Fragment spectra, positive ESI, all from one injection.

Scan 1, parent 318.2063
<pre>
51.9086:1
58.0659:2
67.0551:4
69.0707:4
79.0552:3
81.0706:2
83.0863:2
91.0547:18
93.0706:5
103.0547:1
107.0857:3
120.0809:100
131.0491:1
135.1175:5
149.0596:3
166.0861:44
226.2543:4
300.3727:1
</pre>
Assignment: Ion formula C19H28NO3+; adduct and structure open. Class: Carboxylic acids and derivatives. Confidence 1.00. Observed at 5.4 min.
Peak assignments: 67.0551: C5H7+ | 69.0707: C5H9+ | 91.0547: C7H7+ | 93.0706: C7H9+ | 120.0809: C8H10N+ | 135.1175: C10H15+ | 166.0861: C9H12NO2+

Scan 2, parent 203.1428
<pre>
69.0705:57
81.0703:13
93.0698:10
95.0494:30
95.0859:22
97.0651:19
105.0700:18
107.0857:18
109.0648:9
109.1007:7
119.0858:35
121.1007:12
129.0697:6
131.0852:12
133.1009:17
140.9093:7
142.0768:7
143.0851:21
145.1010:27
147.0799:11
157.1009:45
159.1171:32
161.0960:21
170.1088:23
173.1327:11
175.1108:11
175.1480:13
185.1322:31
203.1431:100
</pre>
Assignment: Ion formula C14H19O+; adduct and structure open. Confidence 1.00. Observed at 5.4 min.
Peak assignments: 69.0705: C5H9+ | 81.0703: C6H9+ | 93.0698: C7H9+ | 95.0494: C6H7O+ | 95.0859: C7H11+ | 97.0651: C6H9O+ | 105.0700: C8H9+ (loss of C6H10O) | 107.0857: C8H11+ (loss of C6H8O) | 109.0648: C7H9O+ (loss of C7H10) | 109.1007: C8H13+ (loss of C6H6O) | 119.0858: C9H11+ (loss of C5H8O) | 121.1007: C9H13+ (loss of C5H6O) | 129.0697: C10H9+ (loss of C4H10O) | 131.0852: C10H11+ (loss of C4H8O) | 133.1009: C10H13+ (loss of C4H6O) | 143.0851: C11H11+ (loss of C3H8O) | 145.1010: C11H13+ (loss of C3H6O) | 147.0799: C10H11O+ (loss of C4H8) | 157.1009: C12H13+ (loss of C2H6O) | 159.1171: C12H15+ (loss of C2H4O) | 161.0960: C11H13O+ (loss of C3H6) | 170.1088: C13H14+• | 173.1327: C13H17+ (loss of CH2O) | 175.1480: C13H19+ (loss of CO) | 185.1322: C14H17+ (loss of H2O) | 203.1431: precursor

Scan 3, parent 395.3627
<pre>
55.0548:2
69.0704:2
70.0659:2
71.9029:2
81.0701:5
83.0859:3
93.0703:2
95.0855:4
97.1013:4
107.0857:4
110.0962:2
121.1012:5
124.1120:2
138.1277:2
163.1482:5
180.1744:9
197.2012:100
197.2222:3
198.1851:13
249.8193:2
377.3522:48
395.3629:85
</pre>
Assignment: Tentative composition C24H47N2O2+. Confidence 0.78. Observed at 5.4 min.
Peak assignments: 81.0701: C6H9+ | 95.0855: C7H11+ | 97.1013: C7H13+ | 121.1012: C9H13+ | 163.1482: C12H19+ | 180.1744: C12H22N+ | 197.2012: C12H25N2+ | 198.1851: C12H24NO+ | 377.3522: C24H45N2O+ (loss of H2O) | 395.3629: precursor

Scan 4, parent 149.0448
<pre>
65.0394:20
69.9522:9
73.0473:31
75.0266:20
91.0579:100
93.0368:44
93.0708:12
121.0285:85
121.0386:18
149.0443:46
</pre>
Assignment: Not annotated. Observed at 5.5 min.

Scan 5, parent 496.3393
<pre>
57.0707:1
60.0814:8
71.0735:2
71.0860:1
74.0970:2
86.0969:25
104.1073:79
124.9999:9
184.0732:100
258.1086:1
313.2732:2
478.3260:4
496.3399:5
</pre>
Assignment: Lipid: LPC 16:0 (C24H50NO7P, [M+H]+). Branching and the place of the chain on the backbone are not determined. Observed at 5.5 min.
Peak assignments: 60.0814: C3H10N+ | 86.0969: C5H12N+ | 104.1073: C5H14NO+ | 124.9999: C2H6O4P+ | 184.0732: C5H15NO4P+ | 496.3399: precursor

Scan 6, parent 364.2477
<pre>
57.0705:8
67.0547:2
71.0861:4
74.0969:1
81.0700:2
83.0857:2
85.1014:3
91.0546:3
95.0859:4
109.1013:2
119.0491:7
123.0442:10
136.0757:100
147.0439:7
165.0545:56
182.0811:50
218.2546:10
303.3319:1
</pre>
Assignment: [M+H]+ of N-Dodecanoyl-L-Tyrosine (C21H33NO4); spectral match. CCCCCCCCCCCC(=O)NC(Cc1ccc(O)cc1)C(=O)O Branching and double-bond position are not determined by this spectrum. Belongs to Carboxylic acids and derivatives. Observed at 5.5 min.
Peak assignments: 57.0705: C4H9+ | 67.0547: C5H7+ | 71.0861: C5H11+ | 81.0700: C6H9+ | 83.0857: C6H11+ | 85.1014: C6H13+ | 91.0546: C7H7+ | 95.0859: C7H11+ | 109.1013: C8H13+ | 119.0491: C8H7O+ | 123.0442: C7H7O2+ | 136.0757: C8H10NO+ | 147.0439: C9H7O2+ | 165.0545: C9H9O3+ | 182.0811: C9H12NO3+

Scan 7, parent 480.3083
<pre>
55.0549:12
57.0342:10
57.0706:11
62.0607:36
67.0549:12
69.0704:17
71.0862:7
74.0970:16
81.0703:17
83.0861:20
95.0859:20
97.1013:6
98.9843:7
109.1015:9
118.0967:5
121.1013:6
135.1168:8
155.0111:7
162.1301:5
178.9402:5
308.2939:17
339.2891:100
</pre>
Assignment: Level 3: LPE 18:1 | C23H46NO7P | [M+H]+. The chain is known only by its carbons and double bonds. Observed at 5.6 min.
Peak assignments: 55.0549: C4H7+ | 57.0342: C3H5O+ | 57.0706: C4H9+ | 62.0607: C2H8NO+ | 67.0549: C5H7+ | 69.0704: C5H9+ | 71.0862: C5H11+ | 74.0970: C4H12N+ | 81.0703: C6H9+ | 83.0861: C6H11+ | 95.0859: C7H11+ | 97.1013: C7H13+ | 98.9843: H4O4P+ | 109.1015: C8H13+ | 121.1013: C9H13+ | 135.1168: C10H15+ | 155.0111: C3H8O5P+ | 339.2891: C21H39O3+

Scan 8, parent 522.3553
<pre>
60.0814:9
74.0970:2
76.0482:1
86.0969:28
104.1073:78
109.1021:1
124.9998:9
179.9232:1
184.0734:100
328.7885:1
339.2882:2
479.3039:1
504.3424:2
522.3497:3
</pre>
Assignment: Level 3: LPC 18:1 | C26H52NO7P | [M+H]+. The chain is known only by its carbons and double bonds. Observed at 5.6 min.
Peak assignments: 60.0814: C3H10N+ | 86.0969: C5H12N+ | 104.1073: C5H14NO+ | 124.9998: C2H6O4P+ | 184.0734: C5H15NO4P+

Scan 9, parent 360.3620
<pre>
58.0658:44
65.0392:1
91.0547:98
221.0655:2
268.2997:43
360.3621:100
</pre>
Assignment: [M]+ of C25H46N: Cetalkonium, CCCCCCCCCCCCCCCC[N+](C)(C)Cc1ccccc1, or an isomer much like it. Class: Benzene and substituted derivatives. Confidence 0.97. Observed at 5.6 min.
Possible structures for C25H46N [M]+ (probability): Cetalkonium, CCCCCCCCCCCCCCCC[N+](C)(C)Cc1ccccc1, p=0.97 | not listed, p=0.03
Peak assignments: 58.0658: C3H8N+ | 91.0547: C7H7+ | 268.2997: C18H38N+ (loss of C7H8) | 360.3621: precursor

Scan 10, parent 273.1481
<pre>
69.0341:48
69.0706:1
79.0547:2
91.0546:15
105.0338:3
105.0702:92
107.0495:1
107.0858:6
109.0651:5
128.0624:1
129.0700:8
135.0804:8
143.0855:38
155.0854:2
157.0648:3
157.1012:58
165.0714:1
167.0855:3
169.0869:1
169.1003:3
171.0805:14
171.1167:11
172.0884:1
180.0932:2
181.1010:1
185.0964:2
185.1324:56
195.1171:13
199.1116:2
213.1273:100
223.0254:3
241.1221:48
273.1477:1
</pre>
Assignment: Ion formula C17H21O3+; adduct and structure open. Confidence 0.99. Observed at 5.6 min.
Peak assignments: 69.0341: C4H5O+ | 91.0546: C7H7+ | 105.0702: C8H9+ | 107.0858: C8H11+ | 109.0651: C7H9O+ | 129.0700: C10H9+ | 135.0804: C9H11O+ | 143.0855: C11H11+ | 157.1012: C12H13+ | 171.0805: C12H11O+ | 171.1167: C13H15+ | 185.1324: C14H17+ (loss of C3H4O3) | 195.1171: C15H15+ (loss of C2H6O3) | 213.1273: C15H17O+ (loss of C2H4O2) | 241.1221: C16H17O2+ (loss of CH4O) | 273.1477: precursor

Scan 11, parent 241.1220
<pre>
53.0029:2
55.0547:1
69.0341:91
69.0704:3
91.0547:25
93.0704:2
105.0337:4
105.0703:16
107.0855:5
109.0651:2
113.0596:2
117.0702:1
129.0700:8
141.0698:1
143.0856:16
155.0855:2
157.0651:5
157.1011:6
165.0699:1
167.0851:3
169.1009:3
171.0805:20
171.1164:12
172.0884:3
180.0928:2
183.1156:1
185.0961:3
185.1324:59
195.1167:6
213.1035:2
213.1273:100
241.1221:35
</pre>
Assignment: Ion formula C16H17O2+; adduct and structure open. Confidence 1.00. Observed at 5.6 min.
Peak assignments: 69.0341: C4H5O+ | 91.0547: C7H7+ | 105.0337: C7H5O+ | 105.0703: C8H9+ | 107.0855: C8H11+ | 129.0700: C10H9+ | 143.0856: C11H11+ (loss of C5H6O2) | 157.0651: C11H9O+ (loss of C5H8O) | 157.1011: C12H13+ (loss of C4H4O2) | 171.0805: C12H11O+ (loss of C4H6O) | 171.1164: C13H15+ (loss of C3H2O2) | 185.1324: C14H17+ (loss of C2O2) | 195.1167: C15H15+ (loss of CH2O2) | 213.1273: C15H17O+ (loss of CO) | 241.1221: precursor

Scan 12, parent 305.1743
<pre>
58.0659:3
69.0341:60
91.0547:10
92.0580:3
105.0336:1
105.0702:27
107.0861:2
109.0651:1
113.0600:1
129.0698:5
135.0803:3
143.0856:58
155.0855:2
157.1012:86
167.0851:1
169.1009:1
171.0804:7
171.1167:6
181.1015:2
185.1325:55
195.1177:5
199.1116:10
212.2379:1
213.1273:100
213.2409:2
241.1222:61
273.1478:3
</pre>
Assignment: Ion formula C18H25O4+; adduct and structure open. Confidence 0.99. Observed at 5.6 min.
Peak assignments: 69.0341: C4H5O+ | 91.0547: C7H7+ | 105.0702: C8H9+ | 129.0698: C10H9+ | 143.0856: C11H11+ | 157.1012: C12H13+ | 171.0804: C12H11O+ | 171.1167: C13H15+ | 185.1325: C14H17+ | 195.1177: C15H15+ | 199.1116: C14H15O+ | 213.1273: C15H17O+ (loss of C3H8O3) | 241.1222: C16H17O2+ (loss of C2H8O2)

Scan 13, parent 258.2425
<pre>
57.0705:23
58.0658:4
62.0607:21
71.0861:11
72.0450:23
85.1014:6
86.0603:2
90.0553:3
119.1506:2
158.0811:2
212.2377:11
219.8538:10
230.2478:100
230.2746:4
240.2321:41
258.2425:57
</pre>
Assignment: Likely formula C15H31NO2 ([M+H]+, ion C15H32NO2+). Class: Carboxylic acids and derivatives. Confidence 0.93. Observed at 5.6 min.
Possible structures for C15H31NO2 [M+H]+ (probability): CCCCCCCCCCCCN(C=O)CCO (in silico), p=0.20 | not listed, p=0.80
Peak assignments: 57.0705: C4H9+ | 58.0658: C3H8N+ | 62.0607: C2H8NO+ | 71.0861: C5H11+ | 72.0450: C3H6NO+ | 85.1014: C6H13+ | 212.2377: C14H30N+ (loss of CH2O2) | 230.2478: C14H32NO+ (loss of CO) | 240.2321: C15H30NO+ (loss of H2O) | 258.2425: precursor

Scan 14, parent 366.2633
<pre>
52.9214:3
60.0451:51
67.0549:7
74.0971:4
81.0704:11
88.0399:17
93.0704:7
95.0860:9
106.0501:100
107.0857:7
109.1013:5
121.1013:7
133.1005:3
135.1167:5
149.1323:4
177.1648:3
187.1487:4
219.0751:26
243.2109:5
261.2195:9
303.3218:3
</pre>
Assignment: Likely formula C21H35NO4 ([M+H]+, ion C21H36NO4+). Class: Carboxylic acids and derivatives. Confidence 0.98. Observed at 5.7 min.
Peak assignments: 60.0451: C2H6NO+ | 67.0549: C5H7+ | 74.0971: C4H12N+ | 81.0704: C6H9+ | 88.0399: C3H6NO2+ | 93.0704: C7H9+ | 95.0860: C7H11+ | 106.0501: C3H8NO3+ | 107.0857: C8H11+ | 109.1013: C8H13+ | 121.1013: C9H13+ | 135.1167: C10H15+ | 149.1323: C11H17+ | 243.2109: C18H27+

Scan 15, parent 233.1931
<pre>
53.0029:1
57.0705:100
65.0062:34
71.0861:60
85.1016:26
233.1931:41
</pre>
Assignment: Likely formula C13H28OS ([M+H]+, ion C13H29OS+). Confidence 0.98. Observed at 5.7 min.
Possible structures for C13H28OS [M+H]+ (probability): 1-methylsulfinyldodecane, CCCCCCCCCCCCS(C)=O, p=0.47 | not listed, p=0.53
Peak assignments: 57.0705: C4H9+ | 65.0062: CH5OS+ | 71.0861: C5H11+ | 85.1016: C6H13+ | 233.1931: precursor

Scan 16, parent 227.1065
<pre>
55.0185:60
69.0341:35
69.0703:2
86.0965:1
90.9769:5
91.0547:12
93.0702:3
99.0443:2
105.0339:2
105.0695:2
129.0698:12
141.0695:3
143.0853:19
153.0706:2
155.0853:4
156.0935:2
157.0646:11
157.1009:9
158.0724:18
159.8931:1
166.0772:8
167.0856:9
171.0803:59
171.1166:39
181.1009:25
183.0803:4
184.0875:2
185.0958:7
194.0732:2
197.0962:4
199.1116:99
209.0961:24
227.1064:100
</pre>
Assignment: Ion formula C15H15O2+; adduct and structure open. Confidence 1.00. Observed at 5.7 min.
Peak assignments: 55.0185: C3H3O+ | 69.0341: C4H5O+ | 91.0547: C7H7+ | 129.0698: C10H9+ (loss of C5H6O2) | 143.0853: C11H11+ (loss of C4H4O2) | 155.0853: C12H11+ (loss of C3H4O2) | 157.0646: C11H9O+ (loss of C4H6O) | 157.1009: C12H13+ (loss of C3H2O2) | 158.0724: C11H10O+• | 167.0856: C13H11+ (loss of C2H4O2) | 171.0803: C12H11O+ (loss of C3H4O) | 171.1166: C13H15+ (loss of C2O2) | 181.1009: C14H13+ (loss of CH2O2) | 183.0803: C13H11O+ (loss of C2H4O) | 185.0958: C13H13O+ (loss of C2H2O) | 197.0962: C14H13O+ (loss of CH2O) | 199.1116: C14H15O+ (loss of CO) | 209.0961: C15H13O+ (loss of H2O) | 227.1064: precursor

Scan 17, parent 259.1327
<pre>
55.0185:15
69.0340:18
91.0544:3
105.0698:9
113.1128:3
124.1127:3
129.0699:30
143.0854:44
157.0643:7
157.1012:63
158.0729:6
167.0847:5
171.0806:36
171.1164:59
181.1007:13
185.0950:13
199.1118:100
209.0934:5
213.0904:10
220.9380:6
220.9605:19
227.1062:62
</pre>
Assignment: Ion formula C16H19O3+; adduct and structure open. Confidence 1.00. Observed at 5.7 min.
Peak assignments: 55.0185: C3H3O+ | 69.0340: C4H5O+ | 105.0698: C8H9+ | 129.0699: C10H9+ | 143.0854: C11H11+ | 157.0643: C11H9O+ | 157.1012: C12H13+ | 171.0806: C12H11O+ (loss of C4H8O2) | 171.1164: C13H15+ (loss of C3H4O3) | 181.1007: C14H13+ (loss of C2H6O3) | 199.1118: C14H15O+ (loss of C2H4O2) | 213.0904: C14H13O2+ (loss of C2H6O) | 227.1062: C15H15O2+ (loss of CH4O)

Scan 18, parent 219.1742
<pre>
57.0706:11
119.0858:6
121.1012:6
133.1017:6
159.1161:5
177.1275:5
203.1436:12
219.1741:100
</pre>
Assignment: Ion formula C15H23O+; adduct and structure open. Confidence 1.00. Observed at 5.8 min.
Possible structures for C15H22O [M+H]+ (probability): C=CCC1CC2CC1C1CC3(C)OC3CC21, p=0.11 | not listed, p=0.89
Peak assignments: 57.0706: C4H9+ | 119.0858: C9H11+ | 121.1012: C9H13+ (loss of C6H10O) | 133.1017: C10H13+ (loss of C5H10O) | 159.1161: C12H15+ (loss of C3H8O) | 177.1275: C12H17O+ (loss of C3H6) | 203.1436: C14H19O+ (loss of CH4) | 219.1741: precursor

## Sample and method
The study covers: Botrytis cinerea, Bacillus subtilis
MS platform: Q Exactive HF
Sample: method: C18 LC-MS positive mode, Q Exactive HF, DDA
Dataset: Botrytis-Bacillus - Interaction
Keywords: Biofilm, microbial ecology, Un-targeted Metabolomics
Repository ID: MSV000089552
